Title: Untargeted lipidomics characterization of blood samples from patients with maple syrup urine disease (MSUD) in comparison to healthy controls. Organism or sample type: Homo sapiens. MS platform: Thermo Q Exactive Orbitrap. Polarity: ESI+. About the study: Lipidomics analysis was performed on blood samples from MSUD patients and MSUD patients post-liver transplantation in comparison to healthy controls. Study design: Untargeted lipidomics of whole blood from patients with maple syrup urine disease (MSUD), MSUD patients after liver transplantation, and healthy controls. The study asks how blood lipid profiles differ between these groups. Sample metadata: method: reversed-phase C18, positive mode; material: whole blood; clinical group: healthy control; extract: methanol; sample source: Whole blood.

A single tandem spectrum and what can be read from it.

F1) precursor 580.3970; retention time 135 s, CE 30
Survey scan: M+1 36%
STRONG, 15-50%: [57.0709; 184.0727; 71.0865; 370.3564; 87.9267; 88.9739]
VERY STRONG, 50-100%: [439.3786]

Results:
F1 (580.3970): Composition C29H59NO8P+; not identified further. Likely class: Glycerophospholipids.
Fragment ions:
m/z 57.0709 C4H9+
m/z 71.0865 C5H11+
m/z 439.3786 C27H51O4+
